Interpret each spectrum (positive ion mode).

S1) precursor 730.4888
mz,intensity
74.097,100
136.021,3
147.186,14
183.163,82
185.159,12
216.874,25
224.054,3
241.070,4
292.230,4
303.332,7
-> Unknown. tR 8.5 min.

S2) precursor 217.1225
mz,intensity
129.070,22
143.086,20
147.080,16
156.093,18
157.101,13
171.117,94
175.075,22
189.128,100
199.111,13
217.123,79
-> The ion is C14H17O2+. tR 8.7 min.
Peaks:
  129.070 C10H9+ loss of C4H8O2
  143.086 C11H11+ loss of C3H6O2
  147.080 C10H11O+ loss of C4H6O
  156.093 C12H12+•
  157.101 C12H13+ loss of C2H4O2
  171.117 C13H15+ loss of CH2O2
  175.075 C11H11O2+ loss of C3H6
  189.128 C13H17O+ loss of CO
  199.111 C14H15O+ loss of H2O
  217.123 C14H17O2+ precursor

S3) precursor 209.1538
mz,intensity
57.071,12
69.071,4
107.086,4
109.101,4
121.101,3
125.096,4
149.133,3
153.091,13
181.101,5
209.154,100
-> The ion is C13H21O2+. tR 9.0 min.
Peaks:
  57.071 C4H9+ loss of C9H12O2
  69.071 C5H9+ loss of C8H12O2
  107.086 C8H11+ loss of C5H10O2
  109.101 C8H13+ loss of C5H8O2
  121.101 C9H13+ loss of C4H8O2
  125.096 C8H13O+ loss of C5H8O
  149.133 C11H17+ loss of C2H4O2
  153.091 C9H13O2+ loss of C4H8
  209.154 C13H21O2+ precursor

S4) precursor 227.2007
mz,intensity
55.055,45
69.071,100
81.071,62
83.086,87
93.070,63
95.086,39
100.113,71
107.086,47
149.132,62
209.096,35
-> The ion is C14H27O2+. tR 9.1 min.
Peaks:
  55.055 C4H7+ loss of C10H20O2
  69.071 C5H9+ loss of C9H18O2
  81.071 C6H9+ loss of C8H18O2
  83.086 C6H11+ loss of C8H16O2
  93.070 C7H9+ loss of C7H18O2
  95.086 C7H11+ loss of C7H16O2
  107.086 C8H11+ loss of C6H16O2
  149.132 C11H17+ loss of C3H10O2

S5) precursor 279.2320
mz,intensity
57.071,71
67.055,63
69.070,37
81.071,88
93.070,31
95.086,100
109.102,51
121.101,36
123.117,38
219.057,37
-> The ion is C18H31O2+. Likely class: Fatty Acyls. tR 9.7 min.
Peaks:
  57.071 C4H9+
  67.055 C5H7+
  69.070 C5H9+
  81.071 C6H9+ loss of C12H22O2
  93.070 C7H9+ loss of C11H22O2
  95.086 C7H11+ loss of C11H20O2
  109.102 C8H13+ loss of C10H18O2
  121.101 C9H13+ loss of C9H18O2
  123.117 C9H15+ loss of C9H16O2

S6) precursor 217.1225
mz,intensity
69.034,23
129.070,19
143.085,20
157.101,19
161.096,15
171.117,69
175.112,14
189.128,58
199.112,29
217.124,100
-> The ion is C14H17O2+. tR 8.8 min.
Peaks:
  69.034 C4H5O+ loss of C10H12O
  129.070 C10H9+ loss of C4H8O2
  143.085 C11H11+ loss of C3H6O2
  157.101 C12H13+ loss of C2H4O2
  161.096 C11H13O+ loss of C3H4O
  171.117 C13H15+ loss of CH2O2
  175.112 C12H15O+ loss of C2H2O
  189.128 C13H17O+ loss of CO
  199.112 C14H15O+ loss of H2O
  217.124 C14H17O2+ precursor

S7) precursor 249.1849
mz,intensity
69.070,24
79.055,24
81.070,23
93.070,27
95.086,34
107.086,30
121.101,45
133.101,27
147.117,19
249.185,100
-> The ion is C16H25O2+. tR 9.6 min.
Peaks:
  69.070 C5H9+ loss of C11H16O2
  79.055 C6H7+ loss of C10H18O2
  81.070 C6H9+ loss of C10H16O2
  93.070 C7H9+ loss of C9H16O2
  95.086 C7H11+ loss of C9H14O2
  107.086 C8H11+ loss of C8H14O2
  121.101 C9H13+ loss of C7H12O2
  133.101 C10H13+ loss of C6H12O2
  147.117 C11H15+ loss of C5H10O2
  249.185 C16H25O2+ precursor

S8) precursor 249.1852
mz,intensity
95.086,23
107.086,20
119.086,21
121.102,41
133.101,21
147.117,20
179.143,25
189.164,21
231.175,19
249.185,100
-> The ion is C16H25O2+. tR 9.5 min.
Peaks:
  95.086 C7H11+ loss of C9H14O2
  107.086 C8H11+ loss of C8H14O2
  119.086 C9H11+ loss of C7H14O2
  121.102 C9H13+ loss of C7H12O2
  133.101 C10H13+ loss of C6H12O2
  147.117 C11H15+ loss of C5H10O2
  179.143 C12H19O+ loss of C4H6O
  189.164 C14H21+ loss of C2H4O2
  231.175 C16H23O+ loss of H2O
  249.185 C16H25O2+ precursor

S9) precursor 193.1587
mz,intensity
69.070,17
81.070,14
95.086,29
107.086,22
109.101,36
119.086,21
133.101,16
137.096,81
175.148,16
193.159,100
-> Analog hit: Nootkatone | C=C(C)C1CCC2=CC(=O)CC(C)C2(C)C1 | [M+H]+ | delta -26.0157 | -C2H2. (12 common, 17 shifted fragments) Ion C13H21O+, neutral C13H20O. Suggests C2H2 fewer. Treat the relationship as a lead only. tR 9.7 min.
Peaks:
  69.070 C5H9+ loss of C8H12O
  81.070 C6H9+ loss of C7H12O
  95.086 C7H11+ loss of C6H10O
  107.086 C8H11+ loss of C5H10O
  109.101 C8H13+ loss of C5H8O
  119.086 C9H11+ loss of C4H10O
  133.101 C10H13+ loss of C3H8O
  137.096 C9H13O+ loss of C4H8
  175.148 C13H19+ loss of H2O
  193.159 C13H21O+ precursor

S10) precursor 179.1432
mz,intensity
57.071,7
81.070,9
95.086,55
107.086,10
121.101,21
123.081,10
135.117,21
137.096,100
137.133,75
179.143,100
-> Ion C12H19O+, likely [M+H]+ of C12H18O; structure open. tR 9.2 min.
Peaks:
  57.071 C4H9+ loss of C8H10O
  81.070 C6H9+ loss of C6H10O
  95.086 C7H11+ loss of C5H8O
  107.086 C8H11+ loss of C4H8O
  121.101 C9H13+ loss of C3H6O
  123.081 C8H11O+ loss of C4H8
  135.117 C10H15+ loss of C2H4O
  137.096 C9H13O+ loss of C3H6
  137.133 C10H17+ loss of C2H2O
  179.143 C12H19O+ precursor

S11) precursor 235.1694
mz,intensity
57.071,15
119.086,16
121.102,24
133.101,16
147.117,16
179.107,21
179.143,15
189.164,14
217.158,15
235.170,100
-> The ion is C15H23O2+. tR 8.9 min.
Candidates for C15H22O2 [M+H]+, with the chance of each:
  3,5-Ditert-butyl-4-hydroxybenzaldehyde, CC(C)(C)c1cc(C=O)cc(C(C)(C)C)c1O 0.11
  3,5-Di-tert-butylsalicylaldehyde, CC(C)(C)c1cc(C=O)c(O)c(C(C)(C)C)c1 0.04
  other 0.85
Peaks:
  57.071 C4H9+ loss of C11H14O2
  119.086 C9H11+ loss of C6H12O2
  121.102 C9H13+ loss of C6H10O2
  133.101 C10H13+ loss of C5H10O2
  147.117 C11H15+ loss of C4H8O2
  179.107 C11H15O2+ loss of C4H8
  179.143 C12H19O+ loss of C3H4O
  189.164 C14H21+ loss of CH2O2
  235.170 C15H23O2+ precursor

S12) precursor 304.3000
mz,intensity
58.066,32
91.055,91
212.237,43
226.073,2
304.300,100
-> [M]+ of C21H38N: Benzododecinium, CCCCCCCCCCCC[N+](C)(C)Cc1ccccc1, or an isomer much like it. Likely class: Benzene and substituted derivatives. tR 9.1 min.
Candidates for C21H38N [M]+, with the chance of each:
  Benzododecinium, CCCCCCCCCCCC[N+](C)(C)Cc1ccccc1 0.97
  other 0.03
Peaks:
  58.066 C3H8N+
  91.055 C7H7+
  212.237 C14H30N+ loss of C7H8
  304.300 C21H38N+ precursor

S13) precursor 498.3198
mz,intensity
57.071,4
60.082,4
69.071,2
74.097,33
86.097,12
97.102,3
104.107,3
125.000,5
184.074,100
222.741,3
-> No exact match. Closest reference: PC 16:0 ([M+H]+ 510.3190), shifted by -12.0000 (-C). (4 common, 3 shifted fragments) That gives C23H48NO8P ([M+H]+). The scaffold is a hypothesis. tR 8.7 min.
Peaks:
  69.071 C5H9+
  74.097 C4H12N+
  86.097 C5H12N+
  104.107 C5H14NO+
  125.000 C2H6O4P+
  184.074 C5H15NO4P+

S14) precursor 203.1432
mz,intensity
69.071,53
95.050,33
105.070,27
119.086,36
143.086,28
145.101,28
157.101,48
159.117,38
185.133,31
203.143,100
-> The ion is C14H19O+. tR 9.6 min.
Peaks:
  69.071 C5H9+ loss of C9H10O
  95.050 C6H7O+ loss of C8H12
  105.070 C8H9+ loss of C6H10O
  119.086 C9H11+ loss of C5H8O
  143.086 C11H11+ loss of C3H8O
  145.101 C11H13+ loss of C3H6O
  157.101 C12H13+ loss of C2H6O
  159.117 C12H15+ loss of C2H4O
  185.133 C14H17+ loss of H2O
  203.143 C14H19O+ precursor

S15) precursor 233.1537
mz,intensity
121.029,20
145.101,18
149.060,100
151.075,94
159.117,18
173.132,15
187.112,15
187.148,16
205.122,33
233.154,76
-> The ion is C15H21O2+. tR 9.2 min.
Peaks:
  121.029 C7H5O2+ loss of C8H16
  145.101 C11H13+ loss of C4H8O2
  149.060 C9H9O2+ loss of C6H12
  151.075 C9H11O2+ loss of C6H10
  159.117 C12H15+ loss of C3H6O2
  173.132 C13H17+ loss of C2H4O2
  187.112 C13H15O+ loss of C2H6O
  187.148 C14H19+ loss of CH2O2
  205.122 C13H17O2+ loss of C2H4
  233.154 C15H21O2+ precursor

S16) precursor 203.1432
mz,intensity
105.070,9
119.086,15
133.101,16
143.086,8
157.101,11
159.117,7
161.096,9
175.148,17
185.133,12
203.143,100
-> The ion is C14H19O+. tR 9.4 min.
Peaks:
  105.070 C8H9+ loss of C6H10O
  119.086 C9H11+ loss of C5H8O
  133.101 C10H13+ loss of C4H6O
  143.086 C11H11+ loss of C3H8O
  157.101 C12H13+ loss of C2H6O
  159.117 C12H15+ loss of C2H4O
  161.096 C11H13O+ loss of C3H6
  175.148 C13H19+ loss of CO
  185.133 C14H17+ loss of H2O
  203.143 C14H19O+ precursor

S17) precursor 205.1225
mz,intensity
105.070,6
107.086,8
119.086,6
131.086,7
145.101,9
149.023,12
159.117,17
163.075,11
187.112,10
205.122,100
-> The ion is C13H17O2+. tR 8.5 min.
Peaks:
  105.070 C8H9+ loss of C5H8O2
  107.086 C8H11+ loss of C5H6O2
  119.086 C9H11+ loss of C4H6O2
  131.086 C10H11+ loss of C3H6O2
  145.101 C11H13+ loss of C2H4O2
  159.117 C12H15+ loss of CH2O2
  163.075 C10H11O2+ loss of C3H6
  187.112 C13H15O+ loss of H2O
  205.122 C13H17O2+ precursor

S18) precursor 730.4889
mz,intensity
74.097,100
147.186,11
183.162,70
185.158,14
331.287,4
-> Not annotated. tR 9.0 min.

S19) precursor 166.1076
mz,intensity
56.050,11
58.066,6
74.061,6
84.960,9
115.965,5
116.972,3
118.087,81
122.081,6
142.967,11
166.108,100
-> The ion is C6H16NO4+. tR 8.7 min.
Candidates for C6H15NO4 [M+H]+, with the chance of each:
  2-hydroxy-N,N-bis(2-hydroxyethyl)ethanamine oxide, [O-][N+](CCO)(CCO)CCO 0.48
  other 0.52
Peaks:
  56.050 C3H6N+ loss of C3H10O4
  58.066 C3H8N+ loss of C3H8O4
  74.061 C3H8NO+ loss of C3H8O3
  118.087 C5H12NO2+ loss of CH4O2
  122.081 C4H12NO3+ loss of C2H4O
  166.108 C6H16NO4+ precursor

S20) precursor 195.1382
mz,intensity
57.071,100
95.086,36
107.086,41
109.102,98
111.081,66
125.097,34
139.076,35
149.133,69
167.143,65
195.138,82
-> The ion is C12H19O2+. tR 8.7 min.
Peaks:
  57.071 C4H9+ loss of C8H10O2
  95.086 C7H11+ loss of C5H8O2
  107.086 C8H11+ loss of C4H8O2
  109.102 C8H13+ loss of C4H6O2
  111.081 C7H11O+ loss of C5H8O
  125.097 C8H13O+ loss of C4H6O
  139.076 C8H11O2+ loss of C4H8
  149.133 C11H17+ loss of CH2O2
  167.143 C11H19O+ loss of CO
  195.138 C12H19O2+ precursor

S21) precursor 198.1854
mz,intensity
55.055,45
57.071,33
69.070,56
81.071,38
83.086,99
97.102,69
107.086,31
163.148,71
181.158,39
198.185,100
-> The ion is C12H24NO+. Likely class: Fatty Acyls. tR 9.4 min.
Peaks:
  55.055 C4H7+ loss of C8H17NO
  57.071 C4H9+ loss of C8H15NO
  69.070 C5H9+ loss of C7H15NO
  81.071 C6H9+ loss of C6H15NO
  83.086 C6H11+ loss of C6H13NO
  97.102 C7H13+ loss of C5H11NO
  107.086 C8H11+ loss of C4H13NO
  163.148 C12H19+ loss of H2O + NH3
  181.158 C12H21O+ loss of NH3
  198.185 C12H24NO+ precursor

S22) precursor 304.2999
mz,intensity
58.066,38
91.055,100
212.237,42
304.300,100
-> [M]+ of C21H38N: Benzododecinium, CCCCCCCCCCCC[N+](C)(C)Cc1ccccc1, or an isomer much like it. Likely class: Benzene and substituted derivatives. tR 9.0 min.
Candidates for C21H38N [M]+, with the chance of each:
  Benzododecinium, CCCCCCCCCCCC[N+](C)(C)Cc1ccccc1 0.97
  other 0.03
Peaks:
  58.066 C3H8N+
  91.055 C7H7+
  212.237 C14H30N+ loss of C7H8
  304.300 C21H38N+ precursor

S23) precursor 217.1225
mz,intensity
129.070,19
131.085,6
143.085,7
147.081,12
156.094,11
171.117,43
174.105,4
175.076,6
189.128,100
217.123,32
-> The ion is C14H17O2+. tR 8.6 min.
Peaks:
  129.070 C10H9+ loss of C4H8O2
  131.085 C10H11+ loss of C4H6O2
  143.085 C11H11+ loss of C3H6O2
  147.081 C10H11O+ loss of C4H6O
  156.094 C12H12+•
  171.117 C13H15+ loss of CH2O2
  175.076 C11H11O2+ loss of C3H6
  189.128 C13H17O+ loss of CO
  217.123 C14H17O2+ precursor

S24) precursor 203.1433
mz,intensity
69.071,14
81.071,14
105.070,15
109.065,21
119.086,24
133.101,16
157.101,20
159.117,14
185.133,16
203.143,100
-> The ion is C14H19O+. tR 9.8 min.
Peaks:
  69.071 C5H9+ loss of C9H10O
  81.071 C6H9+ loss of C8H10O
  105.070 C8H9+ loss of C6H10O
  109.065 C7H9O+ loss of C7H10
  119.086 C9H11+ loss of C5H8O
  133.101 C10H13+ loss of C4H6O
  157.101 C12H13+ loss of C2H6O
  159.117 C12H15+ loss of C2H4O
  185.133 C14H17+ loss of H2O
  203.143 C14H19O+ precursor

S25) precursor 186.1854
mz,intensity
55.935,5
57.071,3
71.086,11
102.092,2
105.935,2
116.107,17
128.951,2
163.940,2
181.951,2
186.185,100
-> Ion C11H24NO+, likely [M+H]+ of C11H23NO; structure open. tR 9.0 min.
Candidates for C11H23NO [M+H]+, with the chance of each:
  3-methyl-N-(2-methylbutyl)pentanamide, CCC(C)CNC(=O)CC(C)CC 0.16
  CCC(C)CNC(=O)C(C)C(C)C (in silico) 0.15
  N-[(2S)-2-methylbutyl]hexanamide, CCCCCC(=O)NCC(C)CC 0.04
  other 0.65
Peaks:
  57.071 C4H9+ loss of C7H15NO
  71.086 C5H11+ loss of C6H13NO
  102.092 C5H12NO+ loss of C6H12
  116.107 C6H14NO+ loss of C5H10
  186.185 C11H24NO+ precursor

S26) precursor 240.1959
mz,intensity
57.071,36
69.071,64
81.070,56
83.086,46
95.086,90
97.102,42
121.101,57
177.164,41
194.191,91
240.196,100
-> The ion is C14H26NO2+. tR 9.2 min.
Peaks:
  57.071 C4H9+ loss of C10H17NO2
  69.071 C5H9+ loss of C9H17NO2
  81.070 C6H9+ loss of C8H17NO2
  83.086 C6H11+ loss of C8H15NO2
  95.086 C7H11+ loss of C7H15NO2
  97.102 C7H13+ loss of C7H13NO2
  121.101 C9H13+ loss of C5H13NO2
  177.164 C13H21+ loss of CH5NO2
  194.191 C13H24N+ loss of CH2O2
  240.196 C14H26NO2+ precursor

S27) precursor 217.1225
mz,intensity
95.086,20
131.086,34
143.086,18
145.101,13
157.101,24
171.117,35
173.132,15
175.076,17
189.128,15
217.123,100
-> The ion is C14H17O2+. tR 8.9 min.
Peaks:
  95.086 C7H11+ loss of C7H6O2
  131.086 C10H11+ loss of C4H6O2
  143.086 C11H11+ loss of C3H6O2
  145.101 C11H13+ loss of C3H4O2
  157.101 C12H13+ loss of C2H4O2
  171.117 C13H15+ loss of CH2O2
  175.076 C11H11O2+ loss of C3H6
  189.128 C13H17O+ loss of CO
  217.123 C14H17O2+ precursor

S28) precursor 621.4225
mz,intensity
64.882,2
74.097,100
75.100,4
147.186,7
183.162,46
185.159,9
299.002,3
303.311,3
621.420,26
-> Unassigned. tR 9.7 min.

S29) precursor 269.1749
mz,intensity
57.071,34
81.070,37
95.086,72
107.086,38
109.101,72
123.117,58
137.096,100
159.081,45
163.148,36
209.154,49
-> The ion is C15H25O4+. tR 9.1 min.
Peaks:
  57.071 C4H9+
  81.070 C6H9+ loss of C9H16O4
  95.086 C7H11+ loss of C8H14O4
  107.086 C8H11+ loss of C7H14O4
  109.101 C8H13+ loss of C7H12O4
  123.117 C9H15+ loss of C6H10O4
  137.096 C9H13O+ loss of C6H12O3
  163.148 C12H19+ loss of C3H6O4
  209.154 C13H21O2+ loss of C2H4O2

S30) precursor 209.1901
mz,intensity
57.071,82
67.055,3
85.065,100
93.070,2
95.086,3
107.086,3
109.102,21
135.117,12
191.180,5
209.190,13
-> The ion is C14H25O+. tR 9.2 min.
Candidates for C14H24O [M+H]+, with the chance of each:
  7,11-dimethyldodeca-6,10-dien-5-one, CCCCC(=O)C=C(C)CCC=C(C)C 0.21
  2,6,10-trimethylundeca-5,9-dien-4-one, CC(C)=CCCC(C)=CC(=O)CC(C)C 0.03
  other 0.76
Peaks:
  57.071 C4H9+ loss of C10H16O
  85.065 C5H9O+ loss of C9H16
  109.102 C8H13+ loss of C6H12O
  135.117 C10H15+ loss of C4H10O
  191.180 C14H23+ loss of H2O
  209.190 C14H25O+ precursor

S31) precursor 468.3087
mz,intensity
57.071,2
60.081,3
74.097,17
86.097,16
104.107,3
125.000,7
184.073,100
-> [M+H]+ of LPC 14:0, C22H46NO7P (rule-based lipid annotation). tR 9.1 min.
Peaks:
  74.097 C4H12N+
  86.097 C5H12N+
  125.000 C2H6O4P+
  184.073 C5H15NO4P+

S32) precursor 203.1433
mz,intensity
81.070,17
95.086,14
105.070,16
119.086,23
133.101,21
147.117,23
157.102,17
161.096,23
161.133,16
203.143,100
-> The ion is C14H19O+. tR 9.4 min.
Peaks:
  81.070 C6H9+ loss of C8H10O
  95.086 C7H11+ loss of C7H8O
  105.070 C8H9+ loss of C6H10O
  119.086 C9H11+ loss of C5H8O
  133.101 C10H13+ loss of C4H6O
  147.117 C11H15+ loss of C3H4O
  157.102 C12H13+ loss of C2H6O
  161.096 C11H13O+ loss of C3H6
  161.133 C12H17+ loss of C2H2O
  203.143 C14H19O+ precursor

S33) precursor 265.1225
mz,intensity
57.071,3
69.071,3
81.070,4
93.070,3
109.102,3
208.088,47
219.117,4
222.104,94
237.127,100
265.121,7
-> The ion is C18H17O2+. tR 9.3 min.
Peaks:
  208.088 C15H12O+•
  222.104 C16H14O+•
  237.127 C17H17O+ loss of CO
  265.121 C18H17O2+ precursor

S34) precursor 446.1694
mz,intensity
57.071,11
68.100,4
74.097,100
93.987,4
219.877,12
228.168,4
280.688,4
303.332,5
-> No confident match or formula. tR 9.8 min.

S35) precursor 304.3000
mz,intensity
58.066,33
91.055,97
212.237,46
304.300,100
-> [M]+ of C21H38N: Benzododecinium, CCCCCCCCCCCC[N+](C)(C)Cc1ccccc1, or an isomer much like it. Likely class: Benzene and substituted derivatives. tR 8.8 min.
Candidates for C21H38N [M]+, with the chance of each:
  Benzododecinium, CCCCCCCCCCCC[N+](C)(C)Cc1ccccc1 0.97
  other 0.03
Peaks:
  58.066 C3H8N+
  91.055 C7H7+
  212.237 C14H30N+ loss of C7H8
  304.300 C21H38N+ precursor

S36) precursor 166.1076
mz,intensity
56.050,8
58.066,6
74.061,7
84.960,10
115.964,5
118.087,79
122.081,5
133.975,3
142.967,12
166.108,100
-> The ion is C6H16NO4+. tR 9.1 min.
Candidates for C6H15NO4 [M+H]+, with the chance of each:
  2-hydroxy-N,N-bis(2-hydroxyethyl)ethanamine oxide, [O-][N+](CCO)(CCO)CCO 0.48
  other 0.52
Peaks:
  56.050 C3H6N+ loss of C3H10O4
  58.066 C3H8N+ loss of C3H8O4
  74.061 C3H8NO+ loss of C3H8O3
  118.087 C5H12NO2+ loss of CH4O2
  122.081 C4H12NO3+ loss of C2H4O
  166.108 C6H16NO4+ precursor

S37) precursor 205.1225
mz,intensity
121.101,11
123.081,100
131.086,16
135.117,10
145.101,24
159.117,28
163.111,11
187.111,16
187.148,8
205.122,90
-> The ion is C13H17O2+. tR 9.0 min.
Peaks:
  121.101 C9H13+ loss of C4H4O2
  123.081 C8H11O+ loss of C5H6O
  131.086 C10H11+ loss of C3H6O2
  135.117 C10H15+ loss of C3H2O2
  145.101 C11H13+ loss of C2H4O2
  159.117 C12H15+ loss of CH2O2
  163.111 C11H15O+ loss of C2H2O
  187.111 C13H15O+ loss of H2O
  205.122 C13H17O2+ precursor

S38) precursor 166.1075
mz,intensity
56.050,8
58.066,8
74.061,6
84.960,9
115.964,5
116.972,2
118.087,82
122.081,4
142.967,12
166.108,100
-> The ion is C6H16NO4+. tR 8.8 min.
Candidates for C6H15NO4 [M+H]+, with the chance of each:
  2-hydroxy-N,N-bis(2-hydroxyethyl)ethanamine oxide, [O-][N+](CCO)(CCO)CCO 0.48
  other 0.52
Peaks:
  56.050 C3H6N+ loss of C3H10O4
  58.066 C3H8N+ loss of C3H8O4
  74.061 C3H8NO+ loss of C3H8O3
  118.087 C5H12NO2+ loss of CH4O2
  122.081 C4H12NO3+ loss of C2H4O
  166.108 C6H16NO4+ precursor

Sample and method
Source given for the study: environmental samples
Mass spectrometer: Q Exactive HF
Preparation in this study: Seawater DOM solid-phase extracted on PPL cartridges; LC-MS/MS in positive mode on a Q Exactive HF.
Material: seawater dissolved organic matter
Extract: PPL solid-phase extraction
Setting: incubation experiment E1
Method: LC-MS/MS positive mode, Q Exactive HF
Project: LC-MS/MS based non-targeted metabolomics from PPL solid-phase-extracted DOM from EXPORTS
MassIVE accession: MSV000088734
